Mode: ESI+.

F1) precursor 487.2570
{86.0965, 53.71} [C5H12N+]
{87.0984, 4.64}
{116.0711, 100.00} [C5H10NO2+]
{117.0723, 3.20}
{120.0809, 24.80}
{186.0927, 3.14}
{213.1254, 3.07}
{229.1568, 49.10}
{230.1600, 8.15}
{231.1136, 10.19} [C13H15N2O2+]
{232.1153, 3.49}
{263.1423, 3.66}
{344.1943, 3.20}
{372.1932, 4.70}
ID: C25H35N4O6+; most likely C25H34N4O6 as [M+H]+. No structure assigned. Likely class: Polypeptides. (p = 0.91). Eluted at 171 s.
Possible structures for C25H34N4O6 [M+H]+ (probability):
- CC(C)CC(NC(=O)C(Cc1ccccc1)NC(=O)C1CCC(=O)N1)C(=O)N1CCCC1C(=O)O (in silico) (0.09)
- CCC(C)C(NC(=O)C(Cc1ccccc1)NC(=O)C1CCC(=O)N1)C(=O)N1CCCC1C(=O)O (in silico) (0.05)
- none of these (0.86)

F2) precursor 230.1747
{86.0958, 67.92} [C5H12N+]
{99.0797, 21.91} [C6H11O+]
{132.1015, 100.00} [C6H14NO2+ loss of C6H10O]
{133.1017, 3.89}
{181.0960, 8.04}
{184.1693, 7.19} [C11H22NO+ loss of CH2O2]
{212.1650, 7.70} [C12H22NO2+ loss of H2O]
ID: C12H24NO3+; most likely C12H23NO3 as [M+H]+. No structure assigned. Likely class: Carboxylic acids and derivatives. (p = 0.98). Eluted at 192 s.

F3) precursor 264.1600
{99.0801, 9.36} [C6H11O+ (*C(=O)CCCCC)]
{120.0809, 97.75}
{121.0836, 6.28}
{149.0614, 3.83}
{166.0867, 100.00} [C9H12NO2+ (*NC(Cc1ccccc1)C(=O)O)]
{167.0902, 11.72}
{218.1563, 3.95}
ID: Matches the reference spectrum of Phe-C6:0. Formula C15H21NO3, ion [M+H]+, structure CCCCCC(=O)NC(Cc1ccccc1)C(=O)O. Eluted at 194 s.

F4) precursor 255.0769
{127.0516, 3.37}
{128.0396, 2.13}
{128.0554, 2.54}
{154.0648, 20.58} [C11H8N+]
{155.0592, 2.54}
{179.0612, 2.66}
{180.0695, 3.96}
{181.0764, 46.36} [C12H9N2+ loss of C2H2O3]
{182.0592, 7.10} [C12H8NO+ loss of C2H3NO2]
{182.0759, 6.86}
{209.0721, 56.10} [C13H9N2O+ loss of CH2O2]
{210.0764, 5.74}
{227.0817, 67.97} [C13H11N2O2+ loss of CO]
{228.0849, 10.88}
{237.0667, 58.01} [C14H9N2O2+ loss of H2O]
{238.0678, 6.86}
{241.0651, 2.72}
{255.0767, 100.00} [precursor]
ID: C14H11N2O3+; most likely C14H10N2O3 as [M+H]+. No structure assigned. (p = 0.95). Eluted at 189 s.
Possible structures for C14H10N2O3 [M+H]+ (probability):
- 9H-Pyrido(3,4-b)indole-3-carboxylic acid, 1-acetyl-, CC(=O)c1nc(C(=O)O)cc2c1[nH]c1ccccc12 (0.15)
- O=C(O)c1cc2c([nH]c3ccccc32)c(C=CO)n1 (in silico) (0.10)
- none of these (0.75)

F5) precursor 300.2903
{81.0694, 1.26} [C6H9+]
{83.0900, 3.28}
{85.1059, 1.37}
{86.0966, 1.42} [C5H12N+]
{90.9695, 1.70}
{98.0879, 1.31}
{107.0847, 1.48} [C8H11+]
{111.1164, 1.70} [C8H15+]
{126.0494, 1.75}
{135.1194, 1.20}
{140.1554, 1.31}
{155.1015, 1.31}
{162.9042, 1.91}
{163.1511, 2.74}
{235.2365, 1.81}
{240.2675, 2.52} [C16H34N+ loss of C2H4O2]
{245.1675, 1.15}
{253.2570, 1.86}
{254.2574, 1.64}
{254.2815, 1.81}
{255.1662, 1.20}
{265.2580, 2.46}
{267.1635, 2.13}
{270.1626, 1.37}
{270.2815, 7.60}
{282.2806, 22.53} [C18H36NO+ loss of H2O]
{283.2813, 3.12}
{300.2905, 100.00} [precursor]
ID: Composition C18H38NO2+; not identified further. (p = 0.99). Eluted at 264 s.

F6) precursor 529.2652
{130.0650, 37.67} [C9H8N+]
{158.0614, 3.65}
{227.1172, 72.56} [C14H15N2O+]
{228.1233, 13.05}
{229.1550, 28.86} [C11H21N2O3+]
{230.1566, 4.23}
{255.1132, 100.00} [C15H15N2O2+]
{256.1157, 20.06}
{283.1072, 63.48} [C16H15N2O3+]
{284.1128, 12.45}
{299.1071, 3.11}
{380.1595, 14.97} [C21H22N3O4+]
{381.1669, 4.25}
ID: Composition C27H37N4O7+; not identified further. This ion alone may not settle the call. (p = 0.90). Eluted at 181 s.

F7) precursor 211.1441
{84.9649, 3.29}
{86.0956, 18.59} [C5H12N+]
{87.1018, 2.98}
{98.0600, 13.28} [C5H8NO+]
{108.9023, 2.23}
{117.0558, 3.40} [C8H7N+•]
{121.0750, 2.44} [C7H9N2+ loss of C4H10O2]
{125.0739, 2.55}
{126.1256, 3.08}
{128.0742, 2.13}
{130.9798, 2.66}
{153.0674, 2.98}
{153.1276, 3.72} [C10H17O+ loss of CH2N2O]
{154.0710, 4.78}
{155.0783, 3.72}
{155.8939, 1.91}
{166.9493, 2.44}
{167.1264, 2.98}
{169.0677, 2.44}
{170.9938, 3.19}
{176.1089, 1.91}
{180.0372, 2.76}
{183.1502, 10.74} [C10H19N2O+ loss of CO]
{211.1448, 100.00} [precursor]
ID: Composition C11H19N2O2+; not identified further. Likely class: Carboxylic acids and derivatives. (p = 0.97). Eluted at 293 s.
Possible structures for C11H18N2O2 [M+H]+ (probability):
- Cyclo(proline-leucine), CC(C)CC1NC(=O)C2CCCN2C1=O (0.11)
- none of these (0.89)

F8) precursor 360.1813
{103.0398, 16.16} [C4H7O3+]
{128.0614, 7.21} [C10H8+•]
{141.0675, 7.35}
{154.0662, 14.76}
{155.0750, 16.11}
{156.0808, 40.26} [C11H10N+]
{167.0740, 22.40}
{168.0805, 22.64} [C12H10N+]
{169.0876, 10.55} [C12H11N+•]
{170.0968, 11.37} [C12H12N+]
{180.0825, 8.32}
{181.0874, 12.52} [C13H11N+•]
{182.0956, 11.56} [C13H12N+]
{185.0882, 14.32}
{194.0955, 7.16} [C14H12N+]
{214.0865, 13.60} [C13H12NO2+]
{226.1578, 7.16} [C16H20N+]
{254.1542, 9.48} [C17H20NO+]
{258.1497, 19.10} [C16H20NO2+]
{270.1479, 55.03} [C17H20NO2+ loss of C3H6O3]
{271.1538, 10.30}
{282.1488, 39.33} [C18H20NO2+ loss of C2H6O3]
{296.1656, 13.31} [C19H22NO2+ loss of CH2O2 + H2O]
{300.1597, 66.50} [C18H22NO3+ loss of C2H4O2]
{314.1743, 15.19} [C19H24NO3+ loss of CH2O2]
{324.1600, 9.05} [C20H22NO3+ loss of 2 H2O]
{342.1703, 21.72} [C20H24NO4+ loss of H2O]
{360.1821, 100.00}
ID: C20H26NO5+; most likely C20H25NO5 as [M+H]+. No structure assigned. (p = 0.95). Eluted at 189 s.

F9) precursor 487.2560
{86.0963, 55.96} [C5H12N+]
{87.0994, 3.69}
{116.0706, 100.00} [C5H10NO2+]
{117.0735, 5.89}
{120.0811, 11.14}
{229.1556, 20.53} [C11H21N2O3+]
{230.1576, 3.11}
{231.1126, 8.03} [C13H15N2O2+]
{259.1083, 3.18}
{344.1961, 3.86}
{372.1927, 6.25} [C20H26N3O4+]
ID: C25H35N4O6+; most likely C25H34N4O6 as [M+H]+. No structure assigned. Likely class: Polypeptides. (p = 0.91). Eluted at 170 s.
Possible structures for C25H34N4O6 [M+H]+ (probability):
- CC(C)CC(NC(=O)C(Cc1ccccc1)NC(=O)C1CCC(=O)N1)C(=O)N1CCCC1C(=O)O (in silico) (0.09)
- CCC(C)C(NC(=O)C(Cc1ccccc1)NC(=O)C1CCC(=O)N1)C(=O)N1CCCC1C(=O)O (in silico) (0.05)
- none of these (0.86)

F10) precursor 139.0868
{91.0530, 8.72}
{98.0583, 6.38}
{109.0741, 6.38}
{121.0762, 35.57} [C7H9N2+ loss of H2O]
{139.0877, 100.00} [precursor]
ID: C7H11N2O+; most likely C7H10N2O as [M+H]+. No structure assigned. (p = 0.96). Eluted at 198 s.
Possible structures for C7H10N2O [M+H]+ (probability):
- 3-(2-methyl-1H-imidazol-5-yl)prop-2-en-1-ol, Cc1ncc(C=CCO)[nH]1 (0.15)
- (2-prop-2-enyl-1H-imidazol-5-yl)methanol, C=CCc1ncc(CO)[nH]1 (0.07)
- [2-(methylamino)-3-pyridinyl]methanol, CNc1ncccc1CO (0.06)
- none of these (0.72)

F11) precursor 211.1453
{81.0509, 3.44}
{86.0967, 13.75} [C5H12N+]
{97.1020, 4.07} [C7H13+]
{98.0605, 19.34} [C5H8NO+]
{108.0849, 1.91}
{114.0877, 2.55}
{125.0768, 2.29}
{138.1245, 2.42}
{153.0598, 2.67}
{155.1519, 2.16}
{164.0424, 4.45}
{166.1209, 2.04}
{170.1860, 3.82}
{183.1490, 2.16} [C10H19N2O+ loss of CO]
{193.1595, 3.18}
{211.1455, 100.00} [precursor]
ID: C11H19N2O2+; most likely C11H18N2O2 as [M+H]+. No structure assigned. Likely class: Carboxylic acids and derivatives. (p = 0.90). Eluted at 552 s.
Possible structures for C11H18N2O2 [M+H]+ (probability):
- Cyclo(proline-leucine), CC(C)CC1NC(=O)C2CCCN2C1=O (0.43)
- CCCCC1NC(=O)C2CCCN2C1=O (0.13)
- none of these (0.44)

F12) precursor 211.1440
{82.0578, 3.52}
{84.9613, 3.13}
{86.0964, 9.40} [C5H12N+]
{87.0978, 4.05}
{90.9062, 3.00}
{98.0590, 21.28} [C5H8NO+]
{114.0918, 12.54} [C6H12NO+ loss of C5H7NO]
{129.9372, 2.74}
{135.0032, 3.66}
{138.1263, 8.48} [C9H16N+ loss of C2H3NO2]
{149.0094, 3.26}
{153.0645, 2.22} [C7H9N2O2+ loss of C4H10]
{154.0638, 3.26}
{155.1498, 4.05}
{167.1454, 2.74}
{172.9013, 2.87}
{175.1048, 4.05}
{183.1271, 3.52}
{183.1515, 5.48}
{184.1354, 1.83}
{211.1448, 100.00} [precursor]
ID: [M+H]+ of C11H18N2O2: Cyclo(proline-leucine), CC(C)CC1NC(=O)C2CCCN2C1=O, or an isomer much like it. Likely class: Carboxylic acids and derivatives. (p = 0.93). Eluted at 316 s.
Possible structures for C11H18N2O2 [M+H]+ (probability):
- Cyclo(proline-leucine), CC(C)CC1NC(=O)C2CCCN2C1=O (0.43)
- CCCCC1NC(=O)C2CCCN2C1=O (0.05)
- none of these (0.52)

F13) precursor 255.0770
{128.0529, 2.89}
{154.0660, 18.58} [C11H8N+]
{155.0623, 3.71}
{179.0590, 3.22} [C12H7N2+ loss of C2H4O3]
{180.0663, 2.14}
{181.0766, 57.18} [C12H9N2+ loss of C2H2O3]
{182.0648, 3.90}
{182.0767, 4.48}
{209.0707, 45.00} [C13H9N2O+ loss of CH2O2]
{210.0730, 4.05}
{227.0813, 59.33} [C13H11N2O2+ loss of CO]
{228.0835, 7.59}
{237.0670, 51.61} [C14H9N2O2+ loss of H2O]
{238.0713, 5.93}
{255.0768, 100.00} [precursor]
ID: C14H11N2O3+; most likely C14H10N2O3 as [M+H]+. No structure assigned. (p = 0.97). Eluted at 187 s.
Possible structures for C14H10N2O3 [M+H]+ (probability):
- 9H-Pyrido(3,4-b)indole-3-carboxylic acid, 1-acetyl-, CC(=O)c1nc(C(=O)O)cc2c1[nH]c1ccccc12 (0.15)
- O=C(O)c1cc2c([nH]c3ccccc32)c(C=CO)n1 (in silico) (0.10)
- none of these (0.75)

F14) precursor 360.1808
{103.0392, 24.11} [C4H7O3+]
{154.0659, 6.48} [C11H8N+]
{155.0747, 9.74}
{156.0805, 15.25} [C11H10N+]
{167.0712, 6.62} [C9H11O3+]
{168.0811, 17.68} [C12H10N+]
{170.0973, 5.64} [C12H12N+]
{180.0807, 6.77} [C13H10N+]
{181.0906, 6.27}
{182.0956, 7.92} [C13H12N+]
{185.0829, 8.23} [C12H11NO+•]
{194.0948, 5.29} [C14H12N+]
{214.0859, 6.14} [C13H12NO2+]
{224.1445, 7.41} [C16H18N+]
{254.1524, 5.27} [C17H20NO+]
{258.1498, 20.67} [C16H20NO2+]
{270.1472, 53.56} [C17H20NO2+ loss of C3H6O3]
{271.1522, 11.67}
{282.1483, 44.87} [C18H20NO2+ loss of C2H6O3]
{283.1508, 7.62}
{296.1643, 14.00} [C19H22NO2+ loss of CH2O2 + H2O]
{298.1436, 8.44} [C18H20NO3+ loss of C2H6O2]
{300.1595, 68.95} [C18H22NO3+ loss of C2H4O2]
{301.1639, 13.45}
{314.1760, 19.85} [C19H24NO3+ loss of CH2O2]
{324.1609, 14.79} [C20H22NO3+ loss of 2 H2O]
{342.1711, 14.69} [C20H24NO4+ loss of H2O]
{360.1798, 100.00} [precursor]
ID: C20H26NO5+; most likely C20H25NO5 as [M+H]+. No structure assigned. (p = 0.96). Eluted at 190 s.

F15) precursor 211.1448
{85.0667, 4.38}
{86.0962, 17.35} [C5H12N+]
{90.9479, 5.47}
{98.0586, 14.06} [C5H8NO+]
{99.0628, 4.53}
{110.9750, 3.75}
{114.1012, 3.75}
{115.0950, 2.81}
{138.1264, 3.75} [C9H16N+ loss of C2H3NO2]
{154.0732, 7.03} [C7H10N2O2+•]
{167.1579, 4.53}
{168.9274, 1.88}
{170.2023, 5.62}
{183.1495, 16.09} [C10H19N2O+ loss of CO]
{184.1496, 4.38}
{185.1614, 3.44}
{186.9211, 2.34}
{211.1448, 100.00} [precursor]
ID: Composition C11H19N2O2+; not identified further. (p = 0.95). Eluted at 340 s.
Possible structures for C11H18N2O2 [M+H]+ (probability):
- Cyclo(proline-leucine), CC(C)CC1NC(=O)C2CCCN2C1=O (0.09)
- CCCCC1NC(=O)C2CCCN2C1=O (0.05)
- none of these (0.86)

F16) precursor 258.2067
{86.0957, 62.50} [C5H12N+]
{109.0997, 4.63} [C8H13+]
{127.1097, 11.29}
{132.1016, 100.00} [C6H14NO2+]
{136.0744, 4.55} [C8H10NO+]
{188.1096, 3.03}
ID: C14H28NO3+; most likely C14H27NO3 as [M+H]+. No structure assigned. Likely class: Carboxylic acids and derivatives. (p = 0.98). Eluted at 226 s.
Possible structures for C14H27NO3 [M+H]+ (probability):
- Leu-C8:0, CCCCCCCC(=O)NC(CC(C)C)C(=O)O (0.14)
- 3-methyl-2-(octanoylamino)pentanoic acid, CCCCCCCC(=O)NC(C(=O)O)C(C)CC (in silico) (0.06)
- none of these (0.80)

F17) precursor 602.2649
{84.0442, 8.18} [C4H6NO+]
{86.0965, 29.74} [C5H12N+]
{104.0504, 8.29} [C7H6N+]
{116.0703, 60.89} [C5H10NO2+]
{120.0803, 38.09}
{144.1005, 32.06}
{167.0808, 37.92} [C8H11N2O2+]
{195.1111, 10.71}
{213.1256, 19.65}
{215.0845, 13.01}
{217.1333, 95.56} [C13H17N2O+]
{218.1356, 15.31}
{227.1056, 10.43}
{229.1561, 43.36} [C14H19N3+•]
{245.1278, 52.15} [C14H17N2O2+]
{263.1388, 22.34} [C14H19N2O3+]
{326.2091, 12.07}
{340.1316, 74.85} [C15H22N3O4S+]
{341.1424, 10.71}
{344.1794, 13.89}
{360.1934, 100.00}
{361.1934, 24.98}
{459.2061, 51.86}
{460.2080, 16.91}
{487.2030, 20.80}
{488.2032, 10.81} [C27H28N4O5+•]
{583.3288, 13.78}
{602.2684, 12.73} [precursor]
ID: C29H40N5O7S+; most likely C29H39N5O7S as [M+H]+. No structure assigned. Likely class: Polypeptides. (p = 0.96). Eluted at 170 s.
Possible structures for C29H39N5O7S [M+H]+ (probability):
- CSCCC(NC(=O)C1CCC(=O)N1)C(=O)N1CCCC1C(=O)NC(Cc1ccccc1)C(=O)N1CCCC1C(=O)O (in silico) (0.21)
- none of these (0.79)

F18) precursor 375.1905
{79.0529, 3.54}
{86.0968, 30.69} [C5H12N+]
{91.0536, 3.54}
{92.0538, 4.57}
{95.0845, 3.54}
{116.0693, 100.00} [C5H10NO2+]
{118.0738, 4.13}
{120.0814, 5.90}
{127.9370, 3.69}
{132.0770, 3.54}
{159.0833, 6.49}
{167.0828, 4.72}
{168.1738, 4.28} [C11H22N+]
{180.1383, 4.57} [C11H18NO+]
{190.9861, 3.69}
{202.0549, 4.87}
{210.0758, 4.28} [C10H12NO4+]
{213.1503, 4.43}
{225.1532, 3.69}
{229.1521, 9.88}
{232.1337, 10.77} [C14H18NO2+]
{233.1385, 5.90} [C11H21O5+]
{244.1582, 5.31}
{288.2166, 5.01}
{291.1484, 4.43} [C19H19N2O+ loss of CH8O4]
{303.1543, 5.46}
{313.0830, 4.28}
{354.1542, 4.43}
ID: C20H27N2O5+; most likely C20H26N2O5 as [M+H]+. No structure assigned. Likely class: Carboxylic acids and derivatives. (p = 0.95). Eluted at 204 s.
Possible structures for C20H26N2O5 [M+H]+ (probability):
- CC(C)CC(NC(=O)C(=O)Cc1ccccc1)C(=O)N1CCCC1C(=O)O (in silico) (0.13)
- none of these (0.87)

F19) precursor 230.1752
{86.0950, 81.54} [C5H12N+]
{87.0934, 4.23}
{99.0801, 22.89} [C6H11O+]
{132.1021, 100.00} [C6H14NO2+ loss of C6H10O]
{133.1070, 5.44}
{181.0967, 14.50}
{181.1241, 3.02}
{184.1672, 9.33}
{212.1637, 3.97}
{230.1758, 4.32} [precursor]
ID: C12H24NO3+; most likely C12H23NO3 as [M+H]+. No structure assigned. Likely class: Carboxylic acids and derivatives. (p = 0.99). Eluted at 190 s.

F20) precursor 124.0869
{83.0600, 11.44} [C4H7N2+ loss of C2H3N]
{84.0538, 2.82}
{115.9647, 2.26}
{116.9718, 2.54}
{124.0870, 100.00} [precursor]
ID: Composition C6H10N3+; not identified further. (p = 1.00). Eluted at 462 s.

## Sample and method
Source given for the study: Homo sapiens
MS platform: maXis
Preparation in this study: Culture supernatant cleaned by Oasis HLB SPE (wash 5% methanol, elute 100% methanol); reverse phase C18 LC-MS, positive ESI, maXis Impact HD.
Medium: tryptic soy broth
Material: culture supernatant
Method: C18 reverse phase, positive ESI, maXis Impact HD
Setting: anaerobic
Extract: SPE, 100% methanol elution
Strain: Bacteroides sp. 4 1 36
Data set: HMP cultures full set
